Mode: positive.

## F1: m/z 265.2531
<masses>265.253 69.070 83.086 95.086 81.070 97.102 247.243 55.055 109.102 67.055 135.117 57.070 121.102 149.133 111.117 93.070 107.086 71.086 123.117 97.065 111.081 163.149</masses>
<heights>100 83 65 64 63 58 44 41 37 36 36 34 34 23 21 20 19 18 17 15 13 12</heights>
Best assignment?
The ion is C18H33O+. Likely class: Fatty Acyls. Elutes at 7.9 min.
Peaks: 265.253: precursor; 247.243: C18H31+ loss of H2O; 163.149: C12H19+; 149.133: C11H17+; 135.117: C10H15+; 123.117: C9H15+; 121.102: C9H13+; 111.117: C8H15+; 111.081: C7H11O+; 109.102: C8H13+; 107.086: C8H11+; 97.102: C7H13+; 97.065: C6H9O+; 95.086: C7H11+; 93.070: C7H9+; 83.086: C6H11+; 81.070: C6H9+; 71.086: C5H11+; 69.070: C5H9+; 67.055: C5H7+; 57.070: C4H9+; 55.055: C4H7+

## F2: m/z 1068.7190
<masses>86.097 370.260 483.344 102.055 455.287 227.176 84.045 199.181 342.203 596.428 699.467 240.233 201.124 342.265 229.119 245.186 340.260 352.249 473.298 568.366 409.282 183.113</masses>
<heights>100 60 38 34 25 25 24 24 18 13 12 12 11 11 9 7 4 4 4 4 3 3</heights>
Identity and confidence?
Level 3: related to the [M+H]+ ion of Surfactin D, CC(C)CCCCCCCCCCC1CC(=O)NC(CCC(=O)O)C(=O)NC(CC(C)C)C(=O)NC(CC(C)C)C(=O)NC(C(C)C)C(=O)NC(CC(=O)O)C(=O)NC(CC(C)C)C(=O)NC(CC(C)C)C(=O)O1, with +H2O (+18.0106 Da). That gives C54H98N7O14+. The link is tentative. Elutes at 7.9 min.
Peaks: 409.282: C21H37N4O4+; 340.260: C18H34N3O3+; 245.186: C12H25N2O3+; 240.233: C15H30NO+; 227.176: C12H23N2O2+; 201.124: C9H17N2O3+; 199.181: C11H23N2O+; 183.113: C9H15N2O2+; 102.055: C4H8NO2+; 86.097: C5H12N+; 84.045: C4H6NO+

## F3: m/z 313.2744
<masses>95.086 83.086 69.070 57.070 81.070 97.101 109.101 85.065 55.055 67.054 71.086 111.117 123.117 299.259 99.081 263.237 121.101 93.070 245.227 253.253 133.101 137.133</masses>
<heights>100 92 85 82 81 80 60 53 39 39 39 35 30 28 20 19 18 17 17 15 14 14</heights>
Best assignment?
The ion is C19H37O3+. Likely class: Fatty Acyls. Elutes at 7.9 min.
Peaks: 299.259: C18H35O3+ loss of CH2; 263.237: C18H31O+ loss of CH6O2; 253.253: C17H33O+ loss of C2H4O2; 245.227: C18H29+ loss of CH8O3; 137.133: C10H17+; 133.101: C10H13+; 123.117: C9H15+; 121.101: C9H13+; 111.117: C8H15+; 109.101: C8H13+; 99.081: C6H11O+; 97.101: C7H13+; 95.086: C7H11+; 93.070: C7H9+; 85.065: C5H9O+; 83.086: C6H11+; 81.070: C6H9+; 71.086: C5H11+; 69.070: C5H9+; 67.054: C5H7+; 57.070: C4H9+; 55.055: C4H7+

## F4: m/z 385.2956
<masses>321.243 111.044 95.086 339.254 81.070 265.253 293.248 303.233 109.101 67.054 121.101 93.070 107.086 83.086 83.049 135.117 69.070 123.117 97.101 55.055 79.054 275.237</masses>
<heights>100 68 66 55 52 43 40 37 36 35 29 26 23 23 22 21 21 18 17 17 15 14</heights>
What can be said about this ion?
The ion is C22H41O5+. Elutes at 8.0 min.
Peaks: 339.254: C20H35O4+ loss of C2H6O; 321.243: C20H33O3+ loss of C2H8O2; 303.233: C20H31O2+ loss of C2H10O3; 293.248: C19H33O2+ loss of C3H8O3; 275.237: C19H31O+; 265.253: C18H33O+; 135.117: C10H15+; 123.117: C9H15+; 121.101: C9H13+; 111.044: C6H7O2+; 109.101: C8H13+; 107.086: C8H11+; 97.101: C7H13+; 95.086: C7H11+; 93.070: C7H9+; 83.086: C6H11+; 83.049: C5H7O+; 81.070: C6H9+; 79.054: C6H7+; 69.070: C5H9+; 67.054: C5H7+; 55.055: C4H7+

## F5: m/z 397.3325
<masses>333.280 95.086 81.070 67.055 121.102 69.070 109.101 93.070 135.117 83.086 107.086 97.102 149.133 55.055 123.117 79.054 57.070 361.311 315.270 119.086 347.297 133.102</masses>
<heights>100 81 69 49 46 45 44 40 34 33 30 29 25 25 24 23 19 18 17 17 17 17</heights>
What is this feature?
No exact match. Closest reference: FA 22:1 ([M+H]+ 339.3258), shifted by +58.0055 (+C2H2O2). Formula C24H44O4, [M+H]+. The link is tentative. Elutes at 8.0 min.
Peaks: 361.311: C24H41O2+ loss of 2 H2O; 149.133: C11H17+; 135.117: C10H15+; 123.117: C9H15+; 121.102: C9H13+; 109.101: C8H13+; 107.086: C8H11+; 97.102: C7H13+; 95.086: C7H11+; 93.070: C7H9+; 83.086: C6H11+; 81.070: C6H9+; 79.054: C6H7+; 69.070: C5H9+; 67.055: C5H7+; 57.070: C4H9+; 55.055: C4H7+

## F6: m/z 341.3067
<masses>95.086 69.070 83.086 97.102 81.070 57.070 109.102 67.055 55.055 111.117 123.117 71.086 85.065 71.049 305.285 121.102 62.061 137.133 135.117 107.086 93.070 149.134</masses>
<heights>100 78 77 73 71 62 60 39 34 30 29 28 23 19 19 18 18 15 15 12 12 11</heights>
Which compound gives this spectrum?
The ion is C21H41O3+. Elutes at 8.0 min.
Peaks: 305.285: C21H37O+ loss of 2 H2O; 137.133: C10H17+; 135.117: C10H15+; 123.117: C9H15+; 121.102: C9H13+; 111.117: C8H15+; 109.102: C8H13+; 107.086: C8H11+; 97.102: C7H13+; 95.086: C7H11+; 93.070: C7H9+; 85.065: C5H9O+; 83.086: C6H11+; 81.070: C6H9+; 71.086: C5H11+; 71.049: C4H7O+; 69.070: C5H9+; 67.055: C5H7+; 57.070: C4H9+; 55.055: C4H7+

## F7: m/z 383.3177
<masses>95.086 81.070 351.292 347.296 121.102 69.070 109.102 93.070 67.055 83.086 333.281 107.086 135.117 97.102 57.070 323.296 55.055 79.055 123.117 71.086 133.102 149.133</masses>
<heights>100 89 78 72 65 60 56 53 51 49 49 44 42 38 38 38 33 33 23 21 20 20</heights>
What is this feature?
The ion is C23H43O4+. Elutes at 8.0 min.
Possible structures for C23H42O4 [M+H]+ (probability): [(E,2S)-2-hydroxy-4-oxohenicos-12-enyl] acetate, CCCCCCCCC=CCCCCCCCC(=O)CC(O)COC(C)=O: 10%; not listed: 90%
Peaks: 149.133: C11H17+; 135.117: C10H15+; 133.102: C10H13+; 123.117: C9H15+; 121.102: C9H13+; 109.102: C8H13+; 107.086: C8H11+; 97.102: C7H13+; 95.086: C7H11+; 93.070: C7H9+; 83.086: C6H11+; 81.070: C6H9+; 79.055: C6H7+; 71.086: C5H11+; 69.070: C5H9+; 67.055: C5H7+; 57.070: C4H9+; 55.055: C4H7+

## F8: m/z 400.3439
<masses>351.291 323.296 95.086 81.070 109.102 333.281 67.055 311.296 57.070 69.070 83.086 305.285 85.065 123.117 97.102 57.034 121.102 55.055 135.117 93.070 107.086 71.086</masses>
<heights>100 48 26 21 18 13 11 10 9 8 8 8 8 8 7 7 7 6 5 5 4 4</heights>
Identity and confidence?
Ion C23H46NO4+, likely [M+NH4]+ of C23H42O4; structure open. Elutes at 8.1 min.
Peaks: 351.291: C22H39O3+ loss of CH7NO; 305.285: C21H37O+ loss of C2H9NO3; 135.117: C10H15+; 123.117: C9H15+; 121.102: C9H13+; 109.102: C8H13+; 107.086: C8H11+; 97.102: C7H13+; 95.086: C7H11+; 93.070: C7H9+; 85.065: C5H9O+; 83.086: C6H11+; 81.070: C6H9+; 71.086: C5H11+; 69.070: C5H9+; 67.055: C5H7+; 57.070: C4H9+; 57.034: C3H5O+; 55.055: C4H7+

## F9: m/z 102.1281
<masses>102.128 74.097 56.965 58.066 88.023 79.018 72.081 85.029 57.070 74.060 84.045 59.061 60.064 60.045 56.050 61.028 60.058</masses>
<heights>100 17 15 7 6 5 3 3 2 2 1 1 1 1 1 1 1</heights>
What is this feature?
Ion C6H16N+, likely [M+H]+ of C6H15N; structure open. Likely class: Organonitrogen compounds. Elutes at 8.1 min.
Possible structures for C6H15N [M+H]+ (probability): Triethylamine, CCN(CC)CC: 41%; hexylamine, CCCCCCN: 5%; not listed: 54%
Peaks: 102.128: precursor; 74.097: C4H12N+ loss of C2H4; 72.081: C4H10N+ loss of C2H6; 58.066: C3H8N+ loss of C3H8; 57.070: C4H9+ loss of C2H7N

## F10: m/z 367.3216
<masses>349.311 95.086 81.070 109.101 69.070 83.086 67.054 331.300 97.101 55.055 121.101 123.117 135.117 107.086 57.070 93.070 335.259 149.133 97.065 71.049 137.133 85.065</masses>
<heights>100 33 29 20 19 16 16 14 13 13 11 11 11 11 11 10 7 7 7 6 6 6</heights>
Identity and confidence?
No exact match. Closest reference: FA 22:1 ([M+H]+ 339.3258), shifted by +27.9949 (+CO). So [M+H]+ of C23H42O3. The scaffold is a hypothesis. Elutes at 8.1 min.
Peaks: 349.311: C23H41O2+ loss of H2O; 331.300: C23H39O+ loss of 2 H2O; 149.133: C11H17+; 137.133: C10H17+; 135.117: C10H15+; 123.117: C9H15+; 121.101: C9H13+; 109.101: C8H13+; 107.086: C8H11+; 97.101: C7H13+; 97.065: C6H9O+; 95.086: C7H11+; 93.070: C7H9+; 85.065: C5H9O+; 83.086: C6H11+; 81.070: C6H9+; 71.049: C4H7O+; 69.070: C5H9+; 67.054: C5H7+; 57.070: C4H9+; 55.055: C4H7+

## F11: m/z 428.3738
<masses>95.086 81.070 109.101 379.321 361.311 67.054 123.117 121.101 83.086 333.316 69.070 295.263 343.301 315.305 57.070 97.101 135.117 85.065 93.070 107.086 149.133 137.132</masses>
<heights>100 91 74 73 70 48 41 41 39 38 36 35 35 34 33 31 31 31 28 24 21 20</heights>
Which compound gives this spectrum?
The ion is C25H50NO4+. Elutes at 8.2 min.
Peaks: 379.321: C24H43O3+ loss of CH7NO; 361.311: C24H41O2+ loss of CH9NO2; 343.301: C24H39O+ loss of CH11NO3; 333.316: C23H41O+ loss of C2H9NO3; 315.305: C23H39+; 295.263: C19H35O2+; 149.133: C11H17+; 137.132: C10H17+; 135.117: C10H15+; 123.117: C9H15+; 121.101: C9H13+; 109.101: C8H13+; 107.086: C8H11+; 97.101: C7H13+; 95.086: C7H11+; 93.070: C7H9+; 85.065: C5H9O+; 83.086: C6H11+; 81.070: C6H9+; 69.070: C5H9+; 67.054: C5H7+; 57.070: C4H9+

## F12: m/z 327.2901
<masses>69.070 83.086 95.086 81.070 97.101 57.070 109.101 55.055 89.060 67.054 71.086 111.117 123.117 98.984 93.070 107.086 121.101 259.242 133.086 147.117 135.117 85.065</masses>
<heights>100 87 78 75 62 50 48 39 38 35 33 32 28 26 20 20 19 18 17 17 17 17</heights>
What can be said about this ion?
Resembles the [M+H]+ spectrum of Methyl 12-hydroxyoctadecanoate (CCCCCCC(O)CCCCCCCCCCC(=O)OC, m/z 315.2894); the precursor differs by +C. So [M+H]+ of C20H38O3. The link is tentative. Elutes at 8.2 min.
Peaks: 259.242: C19H31+ loss of CH8O3; 147.117: C11H15+; 135.117: C10H15+; 123.117: C9H15+; 121.101: C9H13+; 111.117: C8H15+; 109.101: C8H13+; 107.086: C8H11+; 97.101: C7H13+; 95.086: C7H11+; 93.070: C7H9+; 85.065: C5H9O+; 83.086: C6H11+; 81.070: C6H9+; 71.086: C5H11+; 69.070: C5H9+; 67.054: C5H7+; 57.070: C4H9+; 55.055: C4H7+

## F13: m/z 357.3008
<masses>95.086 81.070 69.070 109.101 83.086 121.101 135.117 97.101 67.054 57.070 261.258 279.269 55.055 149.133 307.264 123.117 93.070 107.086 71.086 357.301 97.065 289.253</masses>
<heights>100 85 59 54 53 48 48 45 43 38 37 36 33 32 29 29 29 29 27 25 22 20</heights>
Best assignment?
[M+H]+ of MG 18:1, C21H40O4. Elutes at 8.3 min.
Peaks: 357.301: precursor; 307.264: C20H35O2+ loss of CH6O2; 289.253: C20H33O+ loss of CH8O3; 279.269: C19H35O+ loss of C2H6O3; 261.258: C19H33+ loss of C2H8O4; 149.133: C11H17+; 135.117: C10H15+; 123.117: C9H15+; 121.101: C9H13+; 109.101: C8H13+; 107.086: C8H11+; 97.101: C7H13+; 97.065: C6H9O+; 95.086: C7H11+; 93.070: C7H9+; 83.086: C6H11+; 81.070: C6H9+; 71.086: C5H11+; 69.070: C5H9+; 67.054: C5H7+; 57.070: C4H9+; 55.055: C4H7+

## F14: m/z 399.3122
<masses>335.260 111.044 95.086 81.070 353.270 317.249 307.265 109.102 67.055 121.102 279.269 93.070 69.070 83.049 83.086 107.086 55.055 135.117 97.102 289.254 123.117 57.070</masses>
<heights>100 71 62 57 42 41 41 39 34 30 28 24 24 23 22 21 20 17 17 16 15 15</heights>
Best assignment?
Ion C23H43O5+, likely [M+H]+ of C23H42O5; structure open. Elutes at 8.4 min.
Possible structures for C23H42O5 [M+H]+ (probability): CCCCCCCCCCCCCCCC1(OC)C=CC(CC(=O)OC)OO1: 43%; not listed: 57%
Peaks: 353.270: C21H37O4+ loss of C2H6O; 335.260: C21H35O3+ loss of C2H8O2; 307.265: C20H35O2+ loss of C3H8O3; 289.254: C20H33O+; 279.269: C19H35O+; 135.117: C10H15+; 123.117: C9H15+; 121.102: C9H13+; 111.044: C6H7O2+; 109.102: C8H13+; 107.086: C8H11+; 97.102: C7H13+; 95.086: C7H11+; 93.070: C7H9+; 83.086: C6H11+; 83.049: C5H7O+; 81.070: C6H9+; 69.070: C5H9+; 67.055: C5H7+; 57.070: C4H9+; 55.055: C4H7+

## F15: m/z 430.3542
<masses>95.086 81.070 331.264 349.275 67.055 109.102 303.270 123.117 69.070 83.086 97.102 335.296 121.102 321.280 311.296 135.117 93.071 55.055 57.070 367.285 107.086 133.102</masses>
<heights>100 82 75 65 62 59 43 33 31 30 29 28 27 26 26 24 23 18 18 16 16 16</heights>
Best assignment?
Ion C24H48NO5+, likely [M+NH4]+ of C24H44O5; structure open. Elutes at 8.4 min.
Peaks: 367.285: C22H39O4+ loss of C2H9NO; 349.275: C22H37O3+ loss of C2H11NO2; 335.296: C22H39O2+ loss of C2H9NO3; 331.264: C22H35O2+ loss of C2H13NO3; 321.280: C21H37O2+; 135.117: C10H15+; 133.102: C10H13+; 123.117: C9H15+; 121.102: C9H13+; 109.102: C8H13+; 107.086: C8H11+; 97.102: C7H13+; 95.086: C7H11+; 93.071: C7H9+; 83.086: C6H11+; 81.070: C6H9+; 69.070: C5H9+; 67.055: C5H7+; 57.070: C4H9+; 55.055: C4H7+

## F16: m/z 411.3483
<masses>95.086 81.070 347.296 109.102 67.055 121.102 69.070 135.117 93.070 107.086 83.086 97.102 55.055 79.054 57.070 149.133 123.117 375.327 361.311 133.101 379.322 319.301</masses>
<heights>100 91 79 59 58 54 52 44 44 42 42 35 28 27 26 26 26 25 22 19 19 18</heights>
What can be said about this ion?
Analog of MG 24:1; mass difference -30.0470, -C2H6. Likely C25H46O4, observed as [M+H]+. Treat the relationship as a lead only. Elutes at 8.4 min.
Peaks: 149.133: C11H17+; 135.117: C10H15+; 133.101: C10H13+; 123.117: C9H15+; 121.102: C9H13+; 109.102: C8H13+; 107.086: C8H11+; 97.102: C7H13+; 95.086: C7H11+; 93.070: C7H9+; 83.086: C6H11+; 81.070: C6H9+; 79.054: C6H7+; 69.070: C5H9+; 67.055: C5H7+; 57.070: C4H9+; 55.055: C4H7+

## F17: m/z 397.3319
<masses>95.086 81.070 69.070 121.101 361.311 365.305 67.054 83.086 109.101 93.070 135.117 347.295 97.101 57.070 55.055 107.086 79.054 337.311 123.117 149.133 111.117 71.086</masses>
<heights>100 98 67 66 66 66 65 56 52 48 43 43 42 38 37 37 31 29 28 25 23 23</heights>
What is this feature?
Ion C24H45O4+, likely [M+H]+ of C24H44O4; structure open. Likely class: Fatty Acyls. Elutes at 8.4 min.
Possible structures for C24H44O4 [M+H]+ (probability): dimethyl (E)-docos-11-enedioate, COC(=O)CCCCCCCCCC=CCCCCCCCCCC(=O)OC: 44%; not listed: 56%
Peaks: 365.305: C23H41O3+ loss of CH4O; 361.311: C24H41O2+ loss of 2 H2O; 347.295: C23H39O2+ loss of CH6O2; 337.311: C22H41O2+ loss of C2H4O2; 149.133: C11H17+; 135.117: C10H15+; 123.117: C9H15+; 121.101: C9H13+; 111.117: C8H15+; 109.101: C8H13+; 107.086: C8H11+; 97.101: C7H13+; 95.086: C7H11+; 93.070: C7H9+; 83.086: C6H11+; 81.070: C6H9+; 79.054: C6H7+; 71.086: C5H11+; 69.070: C5H9+; 67.054: C5H7+; 57.070: C4H9+; 55.055: C4H7+

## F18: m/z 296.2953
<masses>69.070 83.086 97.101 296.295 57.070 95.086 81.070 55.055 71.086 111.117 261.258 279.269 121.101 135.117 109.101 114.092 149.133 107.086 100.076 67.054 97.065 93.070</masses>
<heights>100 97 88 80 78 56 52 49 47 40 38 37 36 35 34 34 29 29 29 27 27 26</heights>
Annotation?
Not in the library, but it fragments like FA 22:1 amide offset by -42.0470 = -C3H6. So [M+H]+ of C19H37NO. Most simply C3H6 fewer (shorter chain), position undetermined. Elutes at 8.4 min.
Peaks: 296.295: precursor; 279.269: C19H35O+ loss of NH3; 261.258: C19H33+ loss of H2O + NH3; 149.133: C11H17+; 135.117: C10H15+; 121.101: C9H13+; 114.092: C6H12NO+; 111.117: C8H15+; 109.101: C8H13+; 107.086: C8H11+; 100.076: C5H10NO+; 97.101: C7H13+; 97.065: C6H9O+; 95.086: C7H11+; 93.070: C7H9+; 83.086: C6H11+; 81.070: C6H9+; 71.086: C5H11+; 69.070: C5H9+; 67.054: C5H7+; 57.070: C4H9+; 55.055: C4H7+

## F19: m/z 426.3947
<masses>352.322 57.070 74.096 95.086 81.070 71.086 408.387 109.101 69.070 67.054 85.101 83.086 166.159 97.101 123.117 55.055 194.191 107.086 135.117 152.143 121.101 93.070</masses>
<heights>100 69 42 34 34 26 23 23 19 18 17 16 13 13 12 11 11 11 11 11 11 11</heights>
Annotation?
Ion C26H52NO3+, likely [M+H]+ of C26H51NO3; structure open. Elutes at 8.5 min.
Possible structures for C26H51NO3 [M+H]+ (probability): CCCCNC(=O)CCCCCCCCCCCCCCCCCCCCC(=O)O (in silico): 20%; not listed: 80%
Peaks: 352.322: C22H42NO2+ loss of C4H10O; 194.191: C13H24N+; 166.159: C11H20N+; 152.143: C10H18N+; 135.117: C10H15+; 123.117: C9H15+; 121.101: C9H13+; 109.101: C8H13+; 107.086: C8H11+; 97.101: C7H13+; 95.086: C7H11+; 93.070: C7H9+; 85.101: C6H13+; 83.086: C6H11+; 81.070: C6H9+; 74.096: C4H12N+; 71.086: C5H11+; 69.070: C5H9+; 67.054: C5H7+; 57.070: C4H9+; 55.055: C4H7+

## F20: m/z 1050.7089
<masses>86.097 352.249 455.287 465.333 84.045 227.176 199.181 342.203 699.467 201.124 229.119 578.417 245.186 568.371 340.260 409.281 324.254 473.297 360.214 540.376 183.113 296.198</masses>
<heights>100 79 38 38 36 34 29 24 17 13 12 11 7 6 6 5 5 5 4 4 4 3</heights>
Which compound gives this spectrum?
Ion C54H96N7O13+, likely [M+H]+ of C54H95N7O13; structure open. Likely class: Peptidomimetics. Elutes at 8.5 min.
Possible structures for C54H95N7O13 [M+H]+ (probability): CC(C)CCCCCCCCCC1CC(=O)NC(CCC(=O)O)C(=O)NC(CC(C)C)C(=O)NC(CC(C)C)C(=O)NC(CC(C)C)C(=O)NC(CC(=O)O)C(=O)NC(CC(C)C)C(=O)NC(CC(C)C)C(=O)O1 (in silico): 19%; [Ile4,7]Surfactin, CCCCCCCCCCCCC1CC(=O)NC(CCC(=O)O)C(=O)NC(CC(C)C)C(=O)NC(CC(C)C)C(=O)NC(C(C)CC)C(=O)NC(CC(=O)O)C(=O)NC(CC(C)C)C(=O)NC(C(C)CC)C(=O)O1: 3%; not listed: 78%
Peaks: 340.260: C18H34N3O3+; 324.254: C19H34NO3+; 245.186: C12H25N2O3+; 227.176: C12H23N2O2+; 201.124: C9H17N2O3+; 199.181: C11H23N2O+; 86.097: C5H12N+; 84.045: C4H6NO+

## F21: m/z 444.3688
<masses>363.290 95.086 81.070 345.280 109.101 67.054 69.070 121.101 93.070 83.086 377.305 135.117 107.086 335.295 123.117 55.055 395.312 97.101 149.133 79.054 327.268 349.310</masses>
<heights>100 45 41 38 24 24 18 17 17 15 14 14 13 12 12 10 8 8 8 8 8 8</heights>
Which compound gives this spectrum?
The ion is C25H50NO5+. Likely class: Fatty Acyls. Elutes at 8.5 min.
Peaks: 377.305: C24H41O3+ loss of CH9NO2; 363.290: C23H39O3+ loss of C2H11NO2; 349.310: C23H41O2+ loss of C2H9NO3; 345.280: C23H37O2+ loss of C2H13NO3; 335.295: C22H39O2+; 327.268: C23H35O+; 149.133: C11H17+; 135.117: C10H15+; 123.117: C9H15+; 121.101: C9H13+; 109.101: C8H13+; 107.086: C8H11+; 97.101: C7H13+; 95.086: C7H11+; 93.070: C7H9+; 83.086: C6H11+; 81.070: C6H9+; 79.054: C6H7+; 69.070: C5H9+; 67.054: C5H7+; 55.055: C4H7+

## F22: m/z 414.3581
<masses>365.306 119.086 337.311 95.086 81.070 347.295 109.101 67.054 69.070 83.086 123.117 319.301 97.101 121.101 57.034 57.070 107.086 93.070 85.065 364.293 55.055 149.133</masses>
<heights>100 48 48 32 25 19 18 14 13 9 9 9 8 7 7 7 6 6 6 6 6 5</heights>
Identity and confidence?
The ion is C24H48NO4+. Elutes at 8.5 min.
Peaks: 365.306: C23H41O3+ loss of CH7NO; 347.295: C23H39O2+ loss of CH9NO2; 337.311: C22H41O2+ loss of C2H7NO2; 319.301: C22H39O+ loss of C2H9NO3; 149.133: C11H17+; 123.117: C9H15+; 121.101: C9H13+; 119.086: C9H11+; 109.101: C8H13+; 107.086: C8H11+; 97.101: C7H13+; 95.086: C7H11+; 93.070: C7H9+; 85.065: C5H9O+; 83.086: C6H11+; 81.070: C6H9+; 69.070: C5H9+; 67.054: C5H7+; 57.070: C4H9+; 57.034: C3H5O+; 55.055: C4H7+

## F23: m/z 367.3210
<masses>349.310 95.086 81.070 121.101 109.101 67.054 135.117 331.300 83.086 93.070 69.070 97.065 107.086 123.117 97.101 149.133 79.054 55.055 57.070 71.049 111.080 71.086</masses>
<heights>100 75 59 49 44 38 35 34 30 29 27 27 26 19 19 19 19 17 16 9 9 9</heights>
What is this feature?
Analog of FA 22:1; mass difference +27.9949, +CO. So [M+H]+ of C23H42O3. The scaffold is a hypothesis. Elutes at 8.5 min.
Peaks: 349.310: C23H41O2+ loss of H2O; 331.300: C23H39O+ loss of 2 H2O; 149.133: C11H17+; 135.117: C10H15+; 123.117: C9H15+; 121.101: C9H13+; 111.080: C7H11O+; 109.101: C8H13+; 107.086: C8H11+; 97.101: C7H13+; 97.065: C6H9O+; 95.086: C7H11+; 93.070: C7H9+; 83.086: C6H11+; 81.070: C6H9+; 79.054: C6H7+; 71.086: C5H11+; 71.049: C4H7O+; 69.070: C5H9+; 67.054: C5H7+; 57.070: C4H9+; 55.055: C4H7+

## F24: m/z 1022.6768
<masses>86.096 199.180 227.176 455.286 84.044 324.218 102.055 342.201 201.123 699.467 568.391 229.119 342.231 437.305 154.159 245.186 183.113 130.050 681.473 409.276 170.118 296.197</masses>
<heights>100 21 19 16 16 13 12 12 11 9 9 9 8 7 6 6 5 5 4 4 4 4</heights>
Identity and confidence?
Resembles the [M+H]+ spectrum of Surfactin A (CC(C)CCCCCCCC1CC(=O)NC(CCC(=O)O)C(=O)NC(CC(C)C)C(=O)NC(CC(C)C)C(=O)NC(C(C)C)C(=O)NC(CC(=O)O)C(=O)NC(CC(C)C)C(=O)NC(CC(C)C)C(=O)O1, m/z 1008.6591); the precursor differs by +CH2. Formula C52H91N7O13, [M+H]+. Suggests one more CH2 (methylated form or homolog). Treat the relationship as a lead only. Elutes at 8.5 min.
Peaks: 568.391: C25H54N5O9+; 437.305: C29H41O3+; 296.197: C15H26N3O3+; 245.186: C12H25N2O3+; 229.119: C10H17N2O4+; 227.176: C12H23N2O2+; 201.123: C9H17N2O3+; 199.180: C11H23N2O+; 183.113: C9H15N2O2+; 170.118: C9H16NO2+; 154.159: C10H20N+; 130.050: C5H8NO3+; 102.055: C4H8NO2+; 86.096: C5H12N+; 84.044: C4H6NO+

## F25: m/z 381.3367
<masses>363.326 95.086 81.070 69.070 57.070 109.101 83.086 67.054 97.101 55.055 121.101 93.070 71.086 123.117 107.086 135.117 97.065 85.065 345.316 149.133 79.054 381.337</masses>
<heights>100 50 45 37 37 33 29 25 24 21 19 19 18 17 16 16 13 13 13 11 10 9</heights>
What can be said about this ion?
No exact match. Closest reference: FA 22:1 ([M+H]+ 339.3258), shifted by +42.0106 (+C2H2O). Formula C24H44O3, [M+H]+. The scaffold is a hypothesis. Elutes at 8.5 min.
Peaks: 381.337: precursor; 363.326: C24H43O2+ loss of H2O; 345.316: C24H41O+ loss of 2 H2O; 149.133: C11H17+; 135.117: C10H15+; 123.117: C9H15+; 121.101: C9H13+; 109.101: C8H13+; 107.086: C8H11+; 97.101: C7H13+; 97.065: C6H9O+; 95.086: C7H11+; 93.070: C7H9+; 85.065: C5H9O+; 83.086: C6H11+; 81.070: C6H9+; 79.054: C6H7+; 71.086: C5H11+; 69.070: C5H9+; 67.054: C5H7+; 57.070: C4H9+; 55.055: C4H7+

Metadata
Source given for the study: community of bacterial strains
Acquired on: Q Exactive Plus
Preparation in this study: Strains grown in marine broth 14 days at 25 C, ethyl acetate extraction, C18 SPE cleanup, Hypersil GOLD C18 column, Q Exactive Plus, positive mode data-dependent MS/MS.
Material: bacterial culture ethyl acetate extract
Medium: marine broth
Method: Q Exactive Plus, C18, positive mode
Setting: sponge inner cup
Extract: ethyl acetate
Title: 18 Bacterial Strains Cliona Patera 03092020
Keywords: bacteria, marine, cliona patera
